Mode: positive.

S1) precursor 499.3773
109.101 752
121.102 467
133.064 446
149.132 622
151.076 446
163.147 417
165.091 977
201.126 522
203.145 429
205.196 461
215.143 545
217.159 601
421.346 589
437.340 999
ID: Ion formula C32H51O4+; adduct and structure open. (p = 1.00). RT = 8.1 min.
Peak formulas, by exact mass: m/z 109.101 C8H13+ | m/z 133.064 C9H9O+ | m/z 149.132 C11H17+ | m/z 151.076 C9H11O2+ | m/z 163.147 C12H19+ | m/z 165.091 C10H13O2+ | m/z 215.143 C15H19O+ | m/z 217.159 C15H21O+ | m/z 421.346 C30H45O+ | m/z 437.340 C30H45O2+

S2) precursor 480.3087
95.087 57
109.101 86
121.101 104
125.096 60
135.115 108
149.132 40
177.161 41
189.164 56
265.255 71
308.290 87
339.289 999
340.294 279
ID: Lipid: LPE 18:1 (C23H46NO7P, [M+H]+). RT = 6.0 min.
Peak formulas, by exact mass: m/z 109.101 C8H13+ | m/z 121.101 C9H13+ | m/z 125.096 C8H13O+ | m/z 149.132 C11H17+ | m/z 189.164 C14H21+ | m/z 339.289 C21H39O3+

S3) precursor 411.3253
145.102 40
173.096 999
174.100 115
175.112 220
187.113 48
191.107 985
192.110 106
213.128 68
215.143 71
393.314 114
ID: Ion formula C28H43O2+; adduct and structure open. (p = 1.00). RT = 7.7 min.
Peak formulas, by exact mass: m/z 145.102 C11H13+ | m/z 173.096 C12H13O+ | m/z 175.112 C12H15O+ | m/z 187.113 C13H15O+ | m/z 191.107 C12H15O2+ | m/z 213.128 C15H17O+ | m/z 215.143 C15H19O+ | m/z 393.314 C28H41O+

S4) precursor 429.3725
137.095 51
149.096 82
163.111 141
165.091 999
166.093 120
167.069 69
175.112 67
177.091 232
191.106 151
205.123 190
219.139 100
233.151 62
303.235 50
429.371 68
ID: Ion formula C29H49O2+; adduct and structure open. (p = 0.98). RT = 9.1 min.
Peak formulas, by exact mass: m/z 149.096 C10H13O+ | m/z 163.111 C11H15O+ | m/z 165.091 C10H13O2+ | m/z 175.112 C12H15O+ | m/z 177.091 C11H13O2+ | m/z 191.106 C12H15O2+ | m/z 205.123 C13H17O2+ | m/z 429.371 C29H49O2+ precursor
Possible structures for C29H48O2 [M+H]+ (probability): Cc1c(C)c2c(c(C)c1O)CCC(C)(C=CCC(C)CCCC(C)CCCC(C)C)O2 (0.26) | not listed (0.74)

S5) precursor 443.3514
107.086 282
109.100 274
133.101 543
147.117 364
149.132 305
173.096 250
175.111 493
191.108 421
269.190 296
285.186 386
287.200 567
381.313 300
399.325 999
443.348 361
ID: Ion formula C29H47O3+; adduct and structure open. (p = 1.00). RT = 5.7 min.
Peak formulas, by exact mass: m/z 107.086 C8H11+ | m/z 109.100 C8H13+ | m/z 133.101 C10H13+ | m/z 147.117 C11H15+ | m/z 149.132 C11H17+ | m/z 173.096 C12H13O+ | m/z 175.111 C12H15O+ | m/z 269.190 C19H25O+ | m/z 285.186 C19H25O2+ | m/z 287.200 C19H27O2+ | m/z 381.313 C27H41O+ | m/z 399.325 C27H43O2+ | m/z 443.348 C29H47O3+ precursor

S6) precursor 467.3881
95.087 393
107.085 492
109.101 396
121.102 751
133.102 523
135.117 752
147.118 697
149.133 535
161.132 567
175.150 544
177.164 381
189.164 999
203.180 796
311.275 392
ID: Ion formula C32H51O2+; adduct and structure open. (p = 1.00). RT = 9.0 min.
Peak formulas, by exact mass: m/z 107.085 C8H11+ | m/z 109.101 C8H13+ | m/z 135.117 C10H15+ | m/z 149.133 C11H17+ | m/z 161.132 C12H17+ | m/z 177.164 C13H21+ | m/z 189.164 C14H21+ | m/z 203.180 C15H23+ | m/z 311.275 C23H35+

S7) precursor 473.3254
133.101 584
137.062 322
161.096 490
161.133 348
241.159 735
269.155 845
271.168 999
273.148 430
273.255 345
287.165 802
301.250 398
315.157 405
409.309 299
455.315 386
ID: Ion formula C29H45O5+; adduct and structure open. (p = 0.99). RT = 5.5 min.
Peak formulas, by exact mass: m/z 133.101 C10H13+ | m/z 161.096 C11H13O+ | m/z 161.133 C12H17+ | m/z 241.159 C17H21O+ | m/z 269.155 C18H21O2+ | m/z 271.168 C18H23O2+ | m/z 273.148 C17H21O3+ | m/z 287.165 C18H23O3+ | m/z 315.157 C19H23O4+ | m/z 409.309 C28H41O2+ | m/z 455.315 C29H43O4+

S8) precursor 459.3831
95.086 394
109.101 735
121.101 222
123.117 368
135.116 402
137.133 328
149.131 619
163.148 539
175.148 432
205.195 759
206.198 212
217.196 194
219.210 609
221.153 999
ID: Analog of Alpha-Boswellic acid (CC1(C)CCC2(C)CCC3(C)C(=CCC4C5(C)CCC(O)C(C)(C(=O)O)C5CCC43C)C2C1); mass difference +2.0157, +H2. That gives C30H50O3 ([M+H]+). The link is tentative. RT = 8.3 min.
Peak formulas, by exact mass: m/z 95.086 C7H11+ | m/z 109.101 C8H13+ | m/z 121.101 C9H13+ | m/z 123.117 C9H15+ | m/z 135.116 C10H15+ | m/z 137.133 C10H17+ | m/z 163.148 C12H19+ | m/z 175.148 C13H19+ | m/z 205.195 C15H25+ | m/z 219.210 C16H27+ | m/z 221.153 C14H21O2+

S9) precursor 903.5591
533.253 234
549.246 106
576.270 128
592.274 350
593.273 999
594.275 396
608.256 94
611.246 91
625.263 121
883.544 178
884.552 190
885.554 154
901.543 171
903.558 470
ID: Likely formula C55H74N4O7 ([M+H]+, ion C55H75N4O7+). (p = 0.91). RT = 9.4 min.
Peak formulas, by exact mass: m/z 549.246 C30H35N3O7+• | m/z 576.270 C32H38N3O7+ | m/z 593.273 C35H37N4O5+ | m/z 611.246 C34H35N4O7+ | m/z 625.263 C35H37N4O7+ | m/z 885.554 C55H73N4O6+ | m/z 903.558 C55H75N4O7+ precursor

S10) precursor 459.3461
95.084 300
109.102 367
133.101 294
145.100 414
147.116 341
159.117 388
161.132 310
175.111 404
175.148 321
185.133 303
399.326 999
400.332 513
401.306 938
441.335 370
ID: Ion formula C29H47O4+; adduct and structure open. (p = 0.97). RT = 5.6 min.
Peak formulas, by exact mass: m/z 109.102 C8H13+ | m/z 133.101 C10H13+ | m/z 147.116 C11H15+ | m/z 159.117 C12H15+ | m/z 161.132 C12H17+ | m/z 175.111 C12H15O+ | m/z 175.148 C13H19+ | m/z 185.133 C14H17+ | m/z 399.326 C27H43O2+ | m/z 400.332 C27H44O2+• | m/z 401.306 C26H41O3+ | m/z 441.335 C29H45O3+

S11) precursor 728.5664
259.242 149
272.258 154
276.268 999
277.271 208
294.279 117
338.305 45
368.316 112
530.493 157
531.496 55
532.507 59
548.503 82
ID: Lipid HexCer 35:2;O3 (C41H77NO9, [M+H]+); chains and positions are not fixed. (p = 0.96). RT = 8.8 min.
Peak formulas, by exact mass: m/z 259.242 C19H31+ | m/z 272.258 C16H34NO2+ | m/z 276.268 C19H34N+ | m/z 294.279 C19H36NO+ | m/z 338.305 C21H40NO2+ | m/z 368.316 C22H42NO3+ | m/z 530.493 C35H64NO2+ | m/z 532.507 C35H66NO2+ | m/z 548.503 C35H66NO3+

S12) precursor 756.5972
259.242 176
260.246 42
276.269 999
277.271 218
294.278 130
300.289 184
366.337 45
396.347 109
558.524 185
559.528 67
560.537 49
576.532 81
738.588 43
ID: Likely formula C43H81NO9 ([M+H]+, ion C43H82NO9+). (p = 1.00). RT = 9.3 min.
Peak formulas, by exact mass: m/z 259.242 C19H31+ | m/z 276.269 C19H34N+ | m/z 294.278 C19H36NO+ | m/z 300.289 C18H38NO2+ | m/z 366.337 C23H44NO2+ | m/z 396.347 C24H46NO3+ | m/z 558.524 C37H68NO2+ | m/z 560.537 C37H70NO2+ | m/z 576.532 C37H70NO3+ | m/z 738.588 C43H80NO8+

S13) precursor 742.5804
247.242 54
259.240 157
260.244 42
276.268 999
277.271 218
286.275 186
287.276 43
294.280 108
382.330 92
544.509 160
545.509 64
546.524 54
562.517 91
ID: Lipid HexCer 36:2;O3 (C42H79NO9, [M+H]+); chains and positions are not fixed. (p = 0.96). RT = 9.0 min.
Peak formulas, by exact mass: m/z 247.242 C18H31+ | m/z 276.268 C19H34N+ | m/z 286.275 C17H36NO2+ | m/z 294.280 C19H36NO+ | m/z 382.330 C23H44NO3+ | m/z 544.509 C36H66NO2+ | m/z 546.524 C36H68NO2+ | m/z 562.517 C36H68NO3+

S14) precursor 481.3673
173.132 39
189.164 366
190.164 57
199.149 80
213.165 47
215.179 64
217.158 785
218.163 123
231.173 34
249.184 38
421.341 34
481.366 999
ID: Ion formula C32H49O3+; adduct and structure open. (p = 0.93). RT = 7.9 min.
Peak formulas, by exact mass: m/z 173.132 C13H17+ | m/z 189.164 C14H21+ | m/z 199.149 C15H19+ | m/z 213.165 C16H21+ | m/z 215.179 C16H23+ | m/z 217.158 C15H21O+ | m/z 231.173 C16H23O+ | m/z 249.184 C16H25O2+ | m/z 481.366 C32H49O3+ precursor

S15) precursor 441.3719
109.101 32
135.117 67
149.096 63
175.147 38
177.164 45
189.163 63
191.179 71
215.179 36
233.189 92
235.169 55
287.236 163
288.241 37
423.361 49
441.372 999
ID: [M+H]+ of C30H48O2. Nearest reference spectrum 11-oxo-alpha-amyrin, CC1CCC2(C)CCC3(C)C(=CC(=O)C4C5(C)CCC(O)C(C)(C)C5CCC43C)C2C1C; the fit is partial, so an isomer is as likely. RT = 8.2 min.
Peak formulas, by exact mass: m/z 109.101 C8H13+ | m/z 135.117 C10H15+ | m/z 149.096 C10H13O+ | m/z 175.147 C13H19+ | m/z 177.164 C13H21+ | m/z 189.163 C14H21+ | m/z 191.179 C14H23+ | m/z 215.179 C16H23+ | m/z 233.189 C16H25O+ | m/z 235.169 C15H23O2+ | m/z 287.236 C20H31O+ | m/z 423.361 C30H47O+ | m/z 441.372 C30H49O2+ precursor

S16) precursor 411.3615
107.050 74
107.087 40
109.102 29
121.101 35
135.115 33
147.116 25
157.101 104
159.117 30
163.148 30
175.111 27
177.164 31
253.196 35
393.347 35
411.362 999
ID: Ion formula C29H47O+; adduct and structure open. (p = 0.97). RT = 9.2 min.
Peak formulas, by exact mass: m/z 109.102 C8H13+ | m/z 121.101 C9H13+ | m/z 147.116 C11H15+ | m/z 157.101 C12H13+ | m/z 159.117 C12H15+ | m/z 163.148 C12H19+ | m/z 175.111 C12H15O+ | m/z 177.164 C13H21+ | m/z 411.362 C29H47O+ precursor
Possible structures for C29H46O [M+H]+ (probability): 7-dehydroporiferasterol, CCC(C=CC(C)C1CCC2C3=CC=C4CC(O)CCC4(C)C3CCC21C)C(C)C (0.15) | CCC(C=CC(C)C1CCC2C3=CCC4=CC(O)CCC4(C)C3CCC21C)C(C)C (0.05) | CCC(C=CC(C)C1CCC2=C3CC=C4CC(O)CCC4(C)C3CCC21C)C(C)C (0.05) | not listed (0.75)

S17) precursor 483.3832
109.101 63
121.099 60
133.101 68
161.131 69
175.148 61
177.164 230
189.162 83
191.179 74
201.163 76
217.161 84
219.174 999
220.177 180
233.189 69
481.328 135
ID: Likely formula C32H50O3 ([M+H]+, ion C32H51O3+). (p = 0.94). RT = 8.4 min.
Peak formulas, by exact mass: m/z 109.101 C8H13+ | m/z 133.101 C10H13+ | m/z 175.148 C13H19+ | m/z 177.164 C13H21+ | m/z 191.179 C14H23+ | m/z 201.163 C15H21+ | m/z 219.174 C15H23O+ | m/z 233.189 C16H25O+

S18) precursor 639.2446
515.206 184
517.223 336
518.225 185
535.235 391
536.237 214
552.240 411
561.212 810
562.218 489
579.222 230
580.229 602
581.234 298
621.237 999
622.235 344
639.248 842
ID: Likely formula C35H34N4O8 ([M+H]+, ion C35H35N4O8+). (p = 0.91). RT = 7.2 min.
Peak formulas, by exact mass: m/z 518.225 C29H32N3O6+ | m/z 552.240 C34H34NO6+ | m/z 561.212 C33H29N4O5+ | m/z 562.218 C30H32N3O8+ | m/z 579.222 C33H31N4O6+ | m/z 580.229 C33H32N4O6+• | m/z 621.237 C35H33N4O7+ | m/z 639.248 C35H35N4O8+ precursor

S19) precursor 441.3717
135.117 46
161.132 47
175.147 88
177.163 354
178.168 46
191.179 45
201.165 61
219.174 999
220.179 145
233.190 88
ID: Likely formula C30H48O2 ([M+H]+, ion C30H49O2+). (p = 0.99). RT = 7.7 min.
Peak formulas, by exact mass: m/z 135.117 C10H15+ | m/z 161.132 C12H17+ | m/z 177.163 C13H21+ | m/z 191.179 C14H23+ | m/z 219.174 C15H23O+ | m/z 233.190 C16H25O+

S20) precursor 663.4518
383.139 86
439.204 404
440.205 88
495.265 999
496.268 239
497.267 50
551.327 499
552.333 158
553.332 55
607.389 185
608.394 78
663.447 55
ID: Putatively Tris(2,4-di-tert-butylphenyl)phosphate (C42H63O4P, [M+H]+): c1cc(OP(=O)(Oc2ccc(C(C)(C)C)cc2C(C)(C)C)Oc2ccc(C(C)(C)C)cc2C(C)(C)C)c(C(C)(C)C)cc1C(C)(C)C. RT = 10.3 min.
Peak formulas, by exact mass: m/z 383.139 C22H24O4P+ | m/z 439.204 C26H32O4P+ | m/z 495.265 C30H40O4P+ | m/z 551.327 C34H48O4P+ | m/z 607.389 C38H56O4P+ | m/z 663.447 C42H64O4P+ precursor

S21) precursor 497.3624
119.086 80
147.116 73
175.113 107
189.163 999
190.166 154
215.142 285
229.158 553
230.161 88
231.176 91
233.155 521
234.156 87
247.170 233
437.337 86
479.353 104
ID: Ion formula C32H49O4+; adduct and structure open. (p = 1.00). RT = 7.8 min.
Peak formulas, by exact mass: m/z 119.086 C9H11+ | m/z 147.116 C11H15+ | m/z 189.163 C14H21+ | m/z 215.142 C15H19O+ | m/z 229.158 C16H21O+ | m/z 247.170 C16H23O2+ | m/z 479.353 C32H47O3+

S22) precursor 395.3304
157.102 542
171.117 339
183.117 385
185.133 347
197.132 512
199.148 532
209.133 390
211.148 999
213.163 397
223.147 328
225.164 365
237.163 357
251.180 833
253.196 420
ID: Ion formula C28H43O+; adduct and structure open. Class: Steroids and steroid derivatives. (p = 1.00). RT = 8.1 min.
Peak formulas, by exact mass: m/z 157.102 C12H13+ | m/z 171.117 C13H15+ | m/z 183.117 C14H15+ | m/z 185.133 C14H17+ | m/z 197.132 C15H17+ | m/z 199.148 C15H19+ | m/z 209.133 C16H17+ | m/z 211.148 C16H19+ | m/z 213.163 C16H21+ | m/z 223.147 C17H19+ | m/z 225.164 C17H21+ | m/z 237.163 C18H21+ | m/z 251.180 C19H23+ | m/z 253.196 C19H25+
Possible structures (probability): Cerevisterol, CC(C)C(C)C=CC(C)C1CCC2C3=CC(O)C4(O)CC(O)CCC4(C)C3CCC21C as [M+H-2H2O]+ (0.17) | ergosta-5,7,22,24(28)-tetraen-3beta-ol, C=C(C=CC(C)C1CCC2C3=CC=C4CC(O)CCC4(C)C3CCC21C)C(C)C as [M+H]+ (0.14) | 2beta,3beta,12alpha-trihydroxyergosta-7,22-diene, CC(C)C(C)C=CC(C)C1CCC2C3=CCC4CC(O)C(O)CC4(C)C3CC(O)C21C as [M+H-2H2O]+ (0.06) | not listed (0.63)

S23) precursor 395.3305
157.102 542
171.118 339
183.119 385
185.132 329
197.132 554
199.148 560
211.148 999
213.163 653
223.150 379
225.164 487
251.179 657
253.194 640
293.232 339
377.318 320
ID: Ion formula C28H43O+; adduct and structure open. Class: Steroids and steroid derivatives. (p = 1.00). RT = 7.2 min.
Peak formulas, by exact mass: m/z 185.132 C14H17+ | m/z 197.132 C15H17+ | m/z 199.148 C15H19+ | m/z 211.148 C16H19+ | m/z 213.163 C16H21+ | m/z 225.164 C17H21+ | m/z 251.179 C19H23+ | m/z 253.194 C19H25+ | m/z 377.318 C28H41+
Possible structures (probability): Cerevisterol, CC(C)C(C)C=CC(C)C1CCC2C3=CC(O)C4(O)CC(O)CCC4(C)C3CCC21C as [M+H-2H2O]+ (0.16) | ergosta-5,7,22,24(28)-tetraen-3beta-ol, C=C(C=CC(C)C1CCC2C3=CC=C4CC(O)CCC4(C)C3CCC21C)C(C)C as [M+H]+ (0.14) | 2beta,3beta,12alpha-trihydroxyergosta-7,22-diene, CC(C)C(C)C=CC(C)C1CCC2C3=CCC4CC(O)C(O)CC4(C)C3CC(O)C21C as [M+H-2H2O]+ (0.06) | not listed (0.64)

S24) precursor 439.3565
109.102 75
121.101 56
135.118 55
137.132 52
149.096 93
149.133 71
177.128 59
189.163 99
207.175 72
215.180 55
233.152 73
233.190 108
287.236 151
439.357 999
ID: Likely formula C30H46O2 ([M+H]+, ion C30H47O2+). (p = 0.96). RT = 8.3 min.
Peak formulas, by exact mass: m/z 109.102 C8H13+ | m/z 121.101 C9H13+ | m/z 137.132 C10H17+ | m/z 149.096 C10H13O+ | m/z 149.133 C11H17+ | m/z 177.128 C12H17O+ | m/z 189.163 C14H21+ | m/z 215.180 C16H23+ | m/z 233.190 C16H25O+ | m/z 287.236 C20H31O+ | m/z 439.357 C30H47O2+ precursor

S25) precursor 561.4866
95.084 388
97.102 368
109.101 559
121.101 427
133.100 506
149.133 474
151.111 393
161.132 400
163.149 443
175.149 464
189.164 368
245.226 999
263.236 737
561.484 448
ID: Ion formula C36H65O4+; adduct and structure open. (p = 1.00). RT = 7.4 min.
Peak formulas, by exact mass: m/z 95.084 C7H11+ | m/z 97.102 C7H13+ | m/z 109.101 C8H13+ | m/z 121.101 C9H13+ | m/z 133.100 C10H13+ | m/z 149.133 C11H17+ | m/z 151.111 C10H15O+ | m/z 161.132 C12H17+ | m/z 163.149 C12H19+ | m/z 189.164 C14H21+ | m/z 245.226 C18H29+ | m/z 263.236 C18H31O+ | m/z 561.484 C36H65O4+ precursor

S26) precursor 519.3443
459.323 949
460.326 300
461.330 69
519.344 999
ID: Ion formula C32H48NaO4+; adduct and structure open. Another ion of the same compound would help confirm this. (p = 0.94). RT = 8.0 min.
Peak formulas, by exact mass: m/z 459.323 C30H44NaO2+ | m/z 519.344 C32H48NaO4+ precursor

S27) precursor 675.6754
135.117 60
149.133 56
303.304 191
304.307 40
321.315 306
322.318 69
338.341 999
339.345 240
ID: Ion formula C44H87N2O2+; adduct and structure open. (p = 1.00). RT = 8.4 min.
Peak formulas, by exact mass: m/z 135.117 C10H15+ | m/z 149.133 C11H17+ | m/z 303.304 C22H39+ | m/z 321.315 C22H41O+ | m/z 338.341 C22H44NO+

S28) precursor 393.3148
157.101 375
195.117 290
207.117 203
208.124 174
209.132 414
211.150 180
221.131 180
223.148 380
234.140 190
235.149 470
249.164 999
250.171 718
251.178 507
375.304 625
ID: Ion formula probably C28H41O+. (p = 0.86). RT = 7.9 min.
Peak formulas, by exact mass: m/z 157.101 C12H13+ | m/z 195.117 C15H15+ | m/z 207.117 C16H15+ | m/z 208.124 C16H16+• | m/z 209.132 C16H17+ | m/z 221.131 C17H17+ | m/z 223.148 C17H19+ | m/z 234.140 C18H18+• | m/z 235.149 C18H19+ | m/z 249.164 C19H21+ | m/z 250.171 C19H22+• | m/z 251.178 C19H23+ | m/z 375.304 C28H39+

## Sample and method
Sample origin: Atta texana
Acquired on: maXis
Material: fungus garden
Method: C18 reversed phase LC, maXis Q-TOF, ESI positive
Extract: dichloromethane-methanol (2:1)
Setting: fungus garden layer B
Data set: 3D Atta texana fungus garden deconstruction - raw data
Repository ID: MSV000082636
